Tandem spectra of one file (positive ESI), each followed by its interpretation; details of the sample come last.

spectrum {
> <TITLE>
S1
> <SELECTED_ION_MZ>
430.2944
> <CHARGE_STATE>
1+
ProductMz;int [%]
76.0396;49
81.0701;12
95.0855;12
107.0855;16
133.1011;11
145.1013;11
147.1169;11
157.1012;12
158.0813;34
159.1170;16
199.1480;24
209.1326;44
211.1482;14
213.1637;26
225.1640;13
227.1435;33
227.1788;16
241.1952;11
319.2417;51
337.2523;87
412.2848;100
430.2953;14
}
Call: Composition C26H40NO4+; not identified further. Confidence 1.00. Elutes at 231 s.
Peak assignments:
- 430.2953 = precursor
- 412.2848 = C26H38NO3+ loss of H2O
- 337.2523 = C24H33O+ loss of C2H7NO3
- 319.2417 = C24H31+
- 241.1952 = C18H25+
- 227.1788 = C17H23+
- 227.1435 = C16H19O+
- 225.1640 = C17H21+
- 213.1637 = C16H21+
- 211.1482 = C16H19+
- 209.1326 = C16H17+
- 199.1480 = C15H19+
- 159.1170 = C12H15+
- 158.0813 = C7H12NO3+
- 157.1012 = C12H13+
- 147.1169 = C11H15+
- 145.1013 = C11H13+
- 107.0855 = C8H11+
- 95.0855 = C7H11+
- 81.0701 = C6H9+
- 76.0396 = C2H6NO2+

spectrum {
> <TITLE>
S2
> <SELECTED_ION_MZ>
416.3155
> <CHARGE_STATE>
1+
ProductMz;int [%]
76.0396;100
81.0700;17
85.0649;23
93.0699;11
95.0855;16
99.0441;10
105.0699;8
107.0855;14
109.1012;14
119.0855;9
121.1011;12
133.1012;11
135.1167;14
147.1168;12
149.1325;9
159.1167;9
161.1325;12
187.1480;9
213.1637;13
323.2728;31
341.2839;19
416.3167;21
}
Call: Composition C26H42NO3+; not identified further. Confidence 1.00. Elutes at 250 s.
Peak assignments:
- 416.3167 = precursor
- 341.2839 = C24H37O+ loss of C2H5NO2
- 323.2728 = C24H35+ loss of C2H7NO3
- 213.1637 = C16H21+
- 187.1480 = C14H19+
- 161.1325 = C12H17+
- 159.1167 = C12H15+
- 149.1325 = C11H17+
- 147.1168 = C11H15+
- 119.0855 = C9H11+
- 109.1012 = C8H13+
- 107.0855 = C8H11+
- 105.0699 = C8H9+
- 99.0441 = C5H7O2+
- 95.0855 = C7H11+
- 93.0699 = C7H9+
- 85.0649 = C5H9O+
- 81.0700 = C6H9+
- 76.0396 = C2H6NO2+

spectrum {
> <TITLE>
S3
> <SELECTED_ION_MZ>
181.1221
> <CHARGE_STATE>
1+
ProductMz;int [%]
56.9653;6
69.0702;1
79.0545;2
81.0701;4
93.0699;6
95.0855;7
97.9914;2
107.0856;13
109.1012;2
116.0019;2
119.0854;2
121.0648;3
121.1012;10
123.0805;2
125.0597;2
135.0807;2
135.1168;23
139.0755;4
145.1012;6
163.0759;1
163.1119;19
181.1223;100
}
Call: [M+H]+ of Dihydroactinidiolide (C11H16O2); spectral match. CC1(C)CCCC2(C)OC(=O)C=C12. Elutes at 232 s.
Peak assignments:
- 181.1223 = precursor
- 163.1119 = C11H15O+ loss of H2O
- 145.1012 = C11H13+ loss of 2 H2O
- 139.0755 = C8H11O2+ loss of C3H6
- 125.0597 = C7H9O2+ loss of C4H8
- 123.0805 = C8H11O+ loss of C3H6O
- 121.0648 = C8H9O+ loss of C3H8O
- 119.0854 = C9H11+ loss of C2H6O2
- 109.1012 = C8H13+ loss of C3H4O2
- 107.0856 = C8H11+ loss of C3H6O2
- 95.0855 = C7H11+ loss of C4H6O2
- 93.0699 = C7H9+ loss of C4H8O2
- 81.0701 = C6H9+
- 79.0545 = C6H7+
- 69.0702 = C5H9+

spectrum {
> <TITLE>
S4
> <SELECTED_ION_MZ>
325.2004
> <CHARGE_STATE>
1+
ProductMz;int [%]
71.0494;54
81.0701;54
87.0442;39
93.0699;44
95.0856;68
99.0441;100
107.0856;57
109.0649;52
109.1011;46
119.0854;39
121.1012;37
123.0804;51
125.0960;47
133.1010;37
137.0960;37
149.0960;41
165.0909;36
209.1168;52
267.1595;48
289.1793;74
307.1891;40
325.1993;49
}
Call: Composition C18H29O5+; not identified further. Confidence 1.00. Elutes at 229 s.
Peak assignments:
- 325.1993 = precursor
- 307.1891 = C18H27O4+ loss of H2O
- 289.1793 = C18H25O3+ loss of 2 H2O
- 267.1595 = C15H23O4+ loss of C3H6O
- 209.1168 = C12H17O3+
- 165.0909 = C10H13O2+
- 149.0960 = C10H13O+
- 137.0960 = C9H13O+
- 125.0960 = C8H13O+
- 123.0804 = C8H11O+
- 119.0854 = C9H11+
- 109.1011 = C8H13+
- 109.0649 = C7H9O+
- 107.0856 = C8H11+
- 99.0441 = C5H7O2+
- 95.0856 = C7H11+
- 93.0699 = C7H9+
- 87.0442 = C4H7O2+
- 81.0701 = C6H9+
- 71.0494 = C4H7O+

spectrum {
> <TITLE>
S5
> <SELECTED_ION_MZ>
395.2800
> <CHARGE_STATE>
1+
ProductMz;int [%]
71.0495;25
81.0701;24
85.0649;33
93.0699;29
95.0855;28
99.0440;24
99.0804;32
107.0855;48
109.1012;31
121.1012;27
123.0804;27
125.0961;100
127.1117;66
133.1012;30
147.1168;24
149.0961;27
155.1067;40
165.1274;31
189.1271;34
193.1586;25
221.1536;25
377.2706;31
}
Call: Composition C23H39O5+; not identified further. Confidence 0.98. Elutes at 242 s.
Peak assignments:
- 377.2706 = C23H37O4+ loss of H2O
- 221.1536 = C14H21O2+
- 193.1586 = C13H21O+
- 189.1271 = C13H17O+
- 165.1274 = C11H17O+
- 155.1067 = C9H15O2+
- 149.0961 = C10H13O+
- 147.1168 = C11H15+
- 127.1117 = C8H15O+
- 125.0961 = C8H13O+
- 123.0804 = C8H11O+
- 109.1012 = C8H13+
- 107.0855 = C8H11+
- 99.0804 = C6H11O+
- 99.0440 = C5H7O2+
- 95.0855 = C7H11+
- 93.0699 = C7H9+
- 85.0649 = C5H9O+
- 81.0701 = C6H9+
- 71.0495 = C4H7O+

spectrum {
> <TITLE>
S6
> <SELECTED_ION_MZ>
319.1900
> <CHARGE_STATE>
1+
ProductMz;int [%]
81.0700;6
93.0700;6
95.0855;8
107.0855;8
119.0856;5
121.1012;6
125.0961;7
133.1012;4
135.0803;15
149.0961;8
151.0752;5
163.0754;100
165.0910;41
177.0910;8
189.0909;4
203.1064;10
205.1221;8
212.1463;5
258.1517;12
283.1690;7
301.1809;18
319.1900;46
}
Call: Composition C19H27O4+; not identified further. Confidence 1.00. Elutes at 235 s.
Peak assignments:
- 319.1900 = precursor
- 301.1809 = C19H25O3+ loss of H2O
- 283.1690 = C19H23O2+ loss of 2 H2O
- 205.1221 = C13H17O2+
- 203.1064 = C13H15O2+
- 189.0909 = C12H13O2+
- 177.0910 = C11H13O2+
- 165.0910 = C10H13O2+
- 163.0754 = C10H11O2+
- 151.0752 = C9H11O2+
- 149.0961 = C10H13O+
- 135.0803 = C9H11O+
- 125.0961 = C8H13O+
- 119.0856 = C9H11+
- 107.0855 = C8H11+
- 95.0855 = C7H11+
- 93.0700 = C7H9+
- 81.0700 = C6H9+

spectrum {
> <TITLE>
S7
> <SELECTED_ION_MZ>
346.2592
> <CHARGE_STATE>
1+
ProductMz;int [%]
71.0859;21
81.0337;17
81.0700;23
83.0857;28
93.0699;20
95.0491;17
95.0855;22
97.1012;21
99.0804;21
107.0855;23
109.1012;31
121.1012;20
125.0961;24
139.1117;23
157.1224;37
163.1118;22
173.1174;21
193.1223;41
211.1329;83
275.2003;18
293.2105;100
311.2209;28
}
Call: C18H36NO5+; most likely C18H32O5 as [M+NH4]+. No structure assigned. Confidence 0.99. Elutes at 242 s.
Peak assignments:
- 311.2209 = C18H31O4+ loss of H2O + NH3
- 293.2105 = C18H29O3+ loss of 2 H2O + NH3
- 275.2003 = C18H27O2+ loss of H9NO3
- 173.1174 = C9H17O3+
- 163.1118 = C11H15O+
- 157.1224 = C9H17O2+
- 139.1117 = C9H15O+
- 125.0961 = C8H13O+
- 109.1012 = C8H13+
- 107.0855 = C8H11+
- 99.0804 = C6H11O+
- 97.1012 = C7H13+
- 95.0855 = C7H11+
- 95.0491 = C6H7O+
- 93.0699 = C7H9+
- 83.0857 = C6H11+
- 81.0700 = C6H9+
- 81.0337 = C5H5O+
- 71.0859 = C5H11+

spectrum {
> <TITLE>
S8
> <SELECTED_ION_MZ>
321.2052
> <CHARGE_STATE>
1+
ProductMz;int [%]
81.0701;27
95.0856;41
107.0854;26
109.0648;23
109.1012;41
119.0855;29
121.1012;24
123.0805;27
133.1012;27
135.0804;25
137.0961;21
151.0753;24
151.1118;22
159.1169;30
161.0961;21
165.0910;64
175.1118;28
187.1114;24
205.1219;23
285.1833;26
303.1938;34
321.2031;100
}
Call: Unknown. Elutes at 247 s.

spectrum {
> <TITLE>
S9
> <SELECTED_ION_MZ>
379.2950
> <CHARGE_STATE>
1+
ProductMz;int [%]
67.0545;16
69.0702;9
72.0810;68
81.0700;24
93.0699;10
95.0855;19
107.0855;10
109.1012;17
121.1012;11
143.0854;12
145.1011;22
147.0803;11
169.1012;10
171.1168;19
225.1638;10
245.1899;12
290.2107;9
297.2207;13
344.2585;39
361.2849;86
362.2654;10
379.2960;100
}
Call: Tentative composition C22H39N2O3+. Confidence 0.78. Elutes at 244 s.
Peak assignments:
- 379.2960 = precursor
- 361.2849 = C22H37N2O2+ loss of H2O
- 344.2585 = C22H34NO2+ loss of H2O + NH3
- 297.2207 = C21H29O+ loss of CH10N2O2
- 290.2107 = C18H28NO2+ loss of C4H11NO
- 245.1899 = C17H25O+
- 171.1168 = C13H15+
- 169.1012 = C13H13+
- 147.0803 = C10H11O+
- 145.1011 = C11H13+
- 143.0854 = C11H11+
- 109.1012 = C8H13+
- 107.0855 = C8H11+
- 95.0855 = C7H11+
- 93.0699 = C7H9+
- 81.0700 = C6H9+
- 72.0810 = C4H10N+
- 69.0702 = C5H9+
- 67.0545 = C5H7+

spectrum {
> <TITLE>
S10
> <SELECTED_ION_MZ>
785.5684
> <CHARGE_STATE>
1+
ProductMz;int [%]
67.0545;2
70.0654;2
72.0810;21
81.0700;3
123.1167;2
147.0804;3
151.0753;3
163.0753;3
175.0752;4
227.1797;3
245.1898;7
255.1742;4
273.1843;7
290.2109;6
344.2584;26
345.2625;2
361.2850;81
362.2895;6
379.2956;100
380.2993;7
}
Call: Unknown. Elutes at 240 s.

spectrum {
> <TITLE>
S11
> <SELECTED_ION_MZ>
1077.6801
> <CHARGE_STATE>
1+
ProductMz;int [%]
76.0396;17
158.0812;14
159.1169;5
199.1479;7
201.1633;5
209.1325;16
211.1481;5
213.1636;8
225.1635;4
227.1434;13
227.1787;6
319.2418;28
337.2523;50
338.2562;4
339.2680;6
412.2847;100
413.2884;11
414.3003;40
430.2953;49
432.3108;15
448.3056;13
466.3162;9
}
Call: Unknown. Elutes at 232 s.

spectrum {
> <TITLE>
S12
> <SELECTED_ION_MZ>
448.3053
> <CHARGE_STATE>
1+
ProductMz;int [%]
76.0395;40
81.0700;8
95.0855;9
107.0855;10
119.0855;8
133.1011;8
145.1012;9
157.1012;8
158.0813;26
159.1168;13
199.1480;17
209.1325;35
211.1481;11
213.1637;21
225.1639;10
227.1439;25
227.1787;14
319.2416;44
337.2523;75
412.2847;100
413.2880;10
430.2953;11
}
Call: Composition C26H42NO5+; not identified further. Class: Steroids and steroid derivatives. Confidence 1.00. Elutes at 231 s.
Peak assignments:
- 430.2953 = C26H40NO4+ loss of H2O
- 412.2847 = C26H38NO3+ loss of 2 H2O
- 337.2523 = C24H33O+
- 319.2416 = C24H31+
- 227.1787 = C17H23+
- 227.1439 = C16H19O+
- 225.1639 = C17H21+
- 213.1637 = C16H21+
- 211.1481 = C16H19+
- 209.1325 = C16H17+
- 199.1480 = C15H19+
- 159.1168 = C12H15+
- 158.0813 = C7H12NO3+
- 157.1012 = C12H13+
- 145.1012 = C11H13+
- 119.0855 = C9H11+
- 107.0855 = C8H11+
- 95.0855 = C7H11+
- 81.0700 = C6H9+
- 76.0395 = C2H6NO2+

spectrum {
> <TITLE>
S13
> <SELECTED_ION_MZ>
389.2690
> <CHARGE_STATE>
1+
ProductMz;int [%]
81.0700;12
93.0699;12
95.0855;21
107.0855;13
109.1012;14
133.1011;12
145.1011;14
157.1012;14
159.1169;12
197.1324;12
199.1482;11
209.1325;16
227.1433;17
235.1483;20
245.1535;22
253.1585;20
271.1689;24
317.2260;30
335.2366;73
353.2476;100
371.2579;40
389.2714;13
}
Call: Composition C24H37O4+; not identified further. Class: Steroids and steroid derivatives. Confidence 1.00. Elutes at 236 s.
Peak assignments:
- 389.2714 = precursor
- 371.2579 = C24H35O3+ loss of H2O
- 353.2476 = C24H33O2+ loss of 2 H2O
- 335.2366 = C24H31O+ loss of 3 H2O
- 317.2260 = C24H29+ loss of H8O4
- 271.1689 = C18H23O2+
- 245.1535 = C16H21O2+
- 227.1433 = C16H19O+
- 209.1325 = C16H17+
- 199.1482 = C15H19+
- 197.1324 = C15H17+
- 159.1169 = C12H15+
- 157.1012 = C12H13+
- 145.1011 = C11H13+
- 109.1012 = C8H13+
- 107.0855 = C8H11+
- 95.0855 = C7H11+
- 93.0699 = C7H9+
- 81.0700 = C6H9+

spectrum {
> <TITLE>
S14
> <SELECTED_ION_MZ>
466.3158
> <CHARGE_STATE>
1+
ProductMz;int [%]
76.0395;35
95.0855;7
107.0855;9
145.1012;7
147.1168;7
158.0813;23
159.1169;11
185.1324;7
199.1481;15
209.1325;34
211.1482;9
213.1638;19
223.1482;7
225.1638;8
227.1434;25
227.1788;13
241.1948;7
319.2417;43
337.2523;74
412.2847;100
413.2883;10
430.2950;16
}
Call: glycocholic acid, C26H43NO6, [M+H]+, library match (level 2). SMILES N(CC(=O)O)C(=O)CCC(C)C1CCC2C3C(O)CC4CC(O)CCC4(C)C3CC(O)C12C. Elutes at 231 s.
Peak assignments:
- 430.2950 = C26H40NO4+ loss of 2 H2O
- 412.2847 = C26H38NO3+ loss of 3 H2O
- 337.2523 = C24H33O+
- 319.2417 = C24H31+
- 241.1948 = C18H25+
- 227.1788 = C17H23+
- 227.1434 = C16H19O+
- 225.1638 = C17H21+
- 223.1482 = C17H19+
- 213.1638 = C16H21+
- 211.1482 = C16H19+
- 209.1325 = C16H17+
- 199.1481 = C15H19+
- 185.1324 = C14H17+
- 159.1169 = C12H15+
- 158.0813 = C7H12NO3+ (piece *C(C)CCC(=O)NCC(=O)O)
- 147.1168 = C11H15+
- 145.1012 = C11H13+
- 107.0855 = C8H11+
- 95.0855 = C7H11+
- 76.0395 = C2H6NO2+

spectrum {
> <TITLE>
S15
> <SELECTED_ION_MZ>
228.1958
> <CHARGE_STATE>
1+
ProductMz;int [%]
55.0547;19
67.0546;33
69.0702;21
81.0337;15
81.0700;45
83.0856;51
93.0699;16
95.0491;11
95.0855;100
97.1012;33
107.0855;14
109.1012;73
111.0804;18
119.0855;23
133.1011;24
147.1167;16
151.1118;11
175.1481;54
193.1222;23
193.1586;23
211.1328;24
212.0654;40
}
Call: Composition C13H26NO2+; not identified further. Class: Fatty Acyls. Confidence 1.00. Elutes at 244 s.
Peak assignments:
- 193.1586 = C13H21O+ loss of H2O + NH3
- 175.1481 = C13H19+ loss of 2 H2O + NH3
- 151.1118 = C10H15O+ loss of C3H11NO
- 147.1167 = C11H15+ loss of C2H11NO2
- 119.0855 = C9H11+
- 111.0804 = C7H11O+
- 109.1012 = C8H13+
- 107.0855 = C8H11+
- 97.1012 = C7H13+
- 95.0855 = C7H11+
- 95.0491 = C6H7O+
- 93.0699 = C7H9+
- 83.0856 = C6H11+
- 81.0700 = C6H9+
- 81.0337 = C5H5O+
- 69.0702 = C5H9+
- 67.0546 = C5H7+
- 55.0547 = C4H7+

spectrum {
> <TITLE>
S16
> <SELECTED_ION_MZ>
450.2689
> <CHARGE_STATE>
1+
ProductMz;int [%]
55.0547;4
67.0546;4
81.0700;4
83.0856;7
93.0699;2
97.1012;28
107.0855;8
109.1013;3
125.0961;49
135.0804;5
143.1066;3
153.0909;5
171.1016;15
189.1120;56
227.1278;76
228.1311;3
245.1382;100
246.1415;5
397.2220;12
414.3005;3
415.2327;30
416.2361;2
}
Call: Tentative composition C21H40NO9+. Elutes at 237 s.
Peak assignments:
- 415.2327 = C21H35O8+ loss of H2O + NH3
- 397.2220 = C21H33O7+ loss of 2 H2O + NH3
- 245.1382 = C12H21O5+
- 227.1278 = C12H19O4+
- 189.1120 = C9H17O4+
- 171.1016 = C9H15O3+
- 153.0909 = C9H13O2+
- 135.0804 = C9H11O+
- 125.0961 = C8H13O+
- 107.0855 = C8H11+
- 97.1012 = C7H13+
- 83.0856 = C6H11+
- 55.0547 = C4H7+

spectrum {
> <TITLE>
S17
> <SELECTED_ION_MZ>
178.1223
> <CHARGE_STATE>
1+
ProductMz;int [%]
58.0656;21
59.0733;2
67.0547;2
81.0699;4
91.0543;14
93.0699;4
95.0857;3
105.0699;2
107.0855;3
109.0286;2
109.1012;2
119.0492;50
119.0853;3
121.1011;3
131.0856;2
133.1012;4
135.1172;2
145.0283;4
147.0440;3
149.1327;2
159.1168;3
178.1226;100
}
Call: Composition C11H16NO+; not identified further. Confidence 1.00. Elutes at 246 s.
Possible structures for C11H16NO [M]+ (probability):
- (2-formylphenyl)methyl-trimethylazanium, C[N+](C)(C)Cc1ccccc1C=O: 16%
- trimethyl(phenacyl)azanium, C[N+](C)(C)CC(=O)c1ccccc1: 9%
- (3-formylphenyl)methyl-trimethylazanium, C[N+](C)(C)Cc1cccc(C=O)c1: 6%
- other: 69%
Peak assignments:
- 178.1226 = precursor
- 119.0853 = C9H11+ loss of C2H5NO
- 119.0492 = C8H7O+ loss of C3H9N
- 107.0855 = C8H11+ loss of C3H5NO
- 105.0699 = C8H9+ loss of C3H7NO
- 95.0857 = C7H11+ loss of C4H5NO
- 93.0699 = C7H9+ loss of C4H7NO
- 91.0543 = C7H7+ loss of C4H9NO
- 81.0699 = C6H9+ loss of C5H7NO
- 58.0656 = C3H8N+

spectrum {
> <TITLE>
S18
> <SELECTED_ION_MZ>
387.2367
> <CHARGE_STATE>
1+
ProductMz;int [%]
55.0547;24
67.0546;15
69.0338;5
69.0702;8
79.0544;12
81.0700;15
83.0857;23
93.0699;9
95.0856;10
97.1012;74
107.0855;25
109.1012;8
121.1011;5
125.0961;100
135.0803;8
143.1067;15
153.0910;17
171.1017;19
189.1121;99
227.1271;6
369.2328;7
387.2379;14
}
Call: Composition C20H35O7+; not identified further. Confidence 1.00. Elutes at 245 s.
Peak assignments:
- 387.2379 = precursor
- 227.1271 = C12H19O4+
- 189.1121 = C9H17O4+
- 171.1017 = C9H15O3+
- 153.0910 = C9H13O2+
- 143.1067 = C8H15O2+
- 135.0803 = C9H11O+
- 125.0961 = C8H13O+
- 109.1012 = C8H13+
- 107.0855 = C8H11+
- 97.1012 = C7H13+
- 95.0856 = C7H11+
- 93.0699 = C7H9+
- 83.0857 = C6H11+
- 81.0700 = C6H9+
- 79.0544 = C6H7+
- 69.0702 = C5H9+
- 69.0338 = C4H5O+
- 67.0546 = C5H7+
- 55.0547 = C4H7+

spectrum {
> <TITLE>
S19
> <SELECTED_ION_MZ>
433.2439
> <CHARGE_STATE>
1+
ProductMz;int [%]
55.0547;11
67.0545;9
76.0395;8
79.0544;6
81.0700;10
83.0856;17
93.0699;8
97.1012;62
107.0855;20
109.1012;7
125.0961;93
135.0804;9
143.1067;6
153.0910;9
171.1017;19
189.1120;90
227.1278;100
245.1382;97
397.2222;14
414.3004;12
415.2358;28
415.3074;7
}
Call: Tentative composition C21H37O9+. Elutes at 236 s.
Peak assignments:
- 397.2222 = C21H33O7+ loss of 2 H2O
- 245.1382 = C12H21O5+
- 227.1278 = C12H19O4+
- 189.1120 = C9H17O4+
- 171.1017 = C9H15O3+
- 153.0910 = C9H13O2+
- 143.1067 = C8H15O2+
- 135.0804 = C9H11O+
- 125.0961 = C8H13O+
- 109.1012 = C8H13+
- 107.0855 = C8H11+
- 97.1012 = C7H13+
- 93.0699 = C7H9+
- 83.0856 = C6H11+
- 81.0700 = C6H9+
- 79.0544 = C6H7+
- 67.0545 = C5H7+
- 55.0547 = C4H7+

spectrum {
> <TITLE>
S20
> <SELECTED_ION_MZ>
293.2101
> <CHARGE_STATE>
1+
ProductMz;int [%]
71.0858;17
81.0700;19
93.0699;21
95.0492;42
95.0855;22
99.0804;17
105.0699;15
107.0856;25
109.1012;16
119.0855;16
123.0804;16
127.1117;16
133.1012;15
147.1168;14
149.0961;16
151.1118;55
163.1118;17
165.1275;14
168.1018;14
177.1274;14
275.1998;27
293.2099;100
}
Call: Composition C18H29O3+; not identified further. Confidence 1.00. Elutes at 244 s.
Peak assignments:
- 293.2099 = precursor
- 275.1998 = C18H27O2+ loss of H2O
- 177.1274 = C12H17O+
- 165.1275 = C11H17O+
- 163.1118 = C11H15O+
- 151.1118 = C10H15O+
- 149.0961 = C10H13O+
- 147.1168 = C11H15+
- 127.1117 = C8H15O+
- 123.0804 = C8H11O+
- 119.0855 = C9H11+
- 109.1012 = C8H13+
- 107.0856 = C8H11+
- 105.0699 = C8H9+
- 99.0804 = C6H11O+
- 95.0855 = C7H11+
- 95.0492 = C6H7O+
- 93.0699 = C7H9+
- 81.0700 = C6H9+
- 71.0858 = C5H11+

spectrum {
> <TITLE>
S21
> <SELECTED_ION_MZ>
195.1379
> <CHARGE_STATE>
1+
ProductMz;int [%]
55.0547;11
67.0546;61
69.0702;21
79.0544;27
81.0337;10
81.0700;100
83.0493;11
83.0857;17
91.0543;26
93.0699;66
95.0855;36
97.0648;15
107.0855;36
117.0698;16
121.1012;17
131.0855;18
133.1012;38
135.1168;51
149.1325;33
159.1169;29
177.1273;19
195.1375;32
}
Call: Composition C12H19O2+; not identified further. Confidence 1.00. Elutes at 226 s.
Peak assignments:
- 195.1375 = precursor
- 177.1273 = C12H17O+ loss of H2O
- 159.1169 = C12H15+ loss of 2 H2O
- 149.1325 = C11H17+ loss of CH2O2
- 131.0855 = C10H11+ loss of C2H8O2
- 117.0698 = C9H9+ loss of C3H10O2
- 107.0855 = C8H11+ loss of C4H8O2
- 97.0648 = C6H9O+ loss of C6H10O
- 95.0855 = C7H11+
- 93.0699 = C7H9+
- 91.0543 = C7H7+
- 83.0857 = C6H11+
- 83.0493 = C5H7O+
- 81.0700 = C6H9+
- 81.0337 = C5H5O+
- 79.0544 = C6H7+
- 69.0702 = C5H9+
- 67.0546 = C5H7+
- 55.0547 = C4H7+

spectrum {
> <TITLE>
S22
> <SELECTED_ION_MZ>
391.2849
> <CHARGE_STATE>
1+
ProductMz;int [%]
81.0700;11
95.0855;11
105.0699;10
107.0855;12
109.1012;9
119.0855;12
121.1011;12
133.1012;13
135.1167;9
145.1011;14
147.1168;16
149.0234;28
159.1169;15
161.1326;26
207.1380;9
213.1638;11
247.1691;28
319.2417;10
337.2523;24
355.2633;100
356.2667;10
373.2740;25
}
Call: Composition C24H39O4+; not identified further. Confidence 1.00. Elutes at 234 s.
Peak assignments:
- 373.2740 = C24H37O3+ loss of H2O
- 355.2633 = C24H35O2+ loss of 2 H2O
- 337.2523 = C24H33O+ loss of 3 H2O
- 319.2417 = C24H31+ loss of H8O4
- 247.1691 = C16H23O2+
- 213.1638 = C16H21+
- 207.1380 = C13H19O2+
- 161.1326 = C12H17+
- 159.1169 = C12H15+
- 149.0234 = C8H5O3+
- 147.1168 = C11H15+
- 145.1011 = C11H13+
- 119.0855 = C9H11+
- 109.1012 = C8H13+
- 107.0855 = C8H11+
- 105.0699 = C8H9+
- 95.0855 = C7H11+
- 81.0700 = C6H9+

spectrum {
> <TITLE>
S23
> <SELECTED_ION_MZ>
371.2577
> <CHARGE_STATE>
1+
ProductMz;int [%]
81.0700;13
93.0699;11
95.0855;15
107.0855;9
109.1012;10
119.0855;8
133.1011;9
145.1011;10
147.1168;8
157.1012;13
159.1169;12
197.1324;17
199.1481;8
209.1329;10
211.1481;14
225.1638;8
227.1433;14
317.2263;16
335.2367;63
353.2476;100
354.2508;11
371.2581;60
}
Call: Composition C24H35O3+; not identified further. Confidence 1.00. Elutes at 238 s.
Peak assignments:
- 371.2581 = precursor
- 353.2476 = C24H33O2+ loss of H2O
- 335.2367 = C24H31O+ loss of 2 H2O
- 317.2263 = C24H29+ loss of 3 H2O
- 227.1433 = C16H19O+
- 225.1638 = C17H21+
- 211.1481 = C16H19+
- 209.1329 = C16H17+
- 199.1481 = C15H19+
- 197.1324 = C15H17+
- 159.1169 = C12H15+
- 157.1012 = C12H13+
- 147.1168 = C11H15+
- 145.1011 = C11H13+
- 119.0855 = C9H11+
- 109.1012 = C8H13+
- 107.0855 = C8H11+
- 95.0855 = C7H11+
- 93.0699 = C7H9+
- 81.0700 = C6H9+

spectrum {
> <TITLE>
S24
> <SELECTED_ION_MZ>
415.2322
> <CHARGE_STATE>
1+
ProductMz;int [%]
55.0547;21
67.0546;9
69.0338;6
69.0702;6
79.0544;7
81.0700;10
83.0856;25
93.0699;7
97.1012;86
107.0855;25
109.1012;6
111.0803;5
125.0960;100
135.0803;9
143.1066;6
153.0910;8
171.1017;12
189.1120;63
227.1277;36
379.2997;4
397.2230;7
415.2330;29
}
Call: Composition C21H35O8+; not identified further. Confidence 0.94. Elutes at 237 s.
Peak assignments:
- 415.2330 = precursor
- 397.2230 = C21H33O7+ loss of H2O
- 227.1277 = C12H19O4+
- 189.1120 = C9H17O4+
- 171.1017 = C9H15O3+
- 153.0910 = C9H13O2+
- 143.1066 = C8H15O2+
- 135.0803 = C9H11O+
- 125.0960 = C8H13O+
- 111.0803 = C7H11O+
- 109.1012 = C8H13+
- 107.0855 = C8H11+
- 97.1012 = C7H13+
- 93.0699 = C7H9+
- 83.0856 = C6H11+
- 81.0700 = C6H9+
- 79.0544 = C6H7+
- 69.0702 = C5H9+
- 69.0338 = C4H5O+
- 67.0546 = C5H7+
- 55.0547 = C4H7+

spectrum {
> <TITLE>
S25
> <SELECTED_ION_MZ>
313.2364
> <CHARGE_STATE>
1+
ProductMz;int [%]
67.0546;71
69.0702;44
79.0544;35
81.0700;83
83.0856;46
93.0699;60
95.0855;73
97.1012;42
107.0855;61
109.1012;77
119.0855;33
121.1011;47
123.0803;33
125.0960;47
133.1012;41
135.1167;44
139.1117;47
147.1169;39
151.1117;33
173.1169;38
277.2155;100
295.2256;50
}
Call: Composition C18H33O4+; not identified further. Confidence 1.00. Elutes at 226 s.
Peak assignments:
- 295.2256 = C18H31O3+ loss of H2O
- 277.2155 = C18H29O2+ loss of 2 H2O
- 173.1169 = C9H17O3+
- 151.1117 = C10H15O+
- 147.1169 = C11H15+
- 139.1117 = C9H15O+
- 125.0960 = C8H13O+
- 123.0803 = C8H11O+
- 119.0855 = C9H11+
- 109.1012 = C8H13+
- 107.0855 = C8H11+
- 97.1012 = C7H13+
- 95.0855 = C7H11+
- 93.0699 = C7H9+
- 83.0856 = C6H11+
- 81.0700 = C6H9+
- 79.0544 = C6H7+
- 69.0702 = C5H9+
- 67.0546 = C5H7+

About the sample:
Source: Homo sapiens
Mass spectrometer: Q Exactive
Preparation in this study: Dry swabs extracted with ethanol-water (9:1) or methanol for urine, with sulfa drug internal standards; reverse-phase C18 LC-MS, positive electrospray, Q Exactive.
Run details: clinical group: healthy; material: feces; method: C18 positive ESI, Q Exactive; extract: ethanol-water (9:1)
Title: Amerindians UrbanizationGradient
Keywords: feces, urine, skin, urban
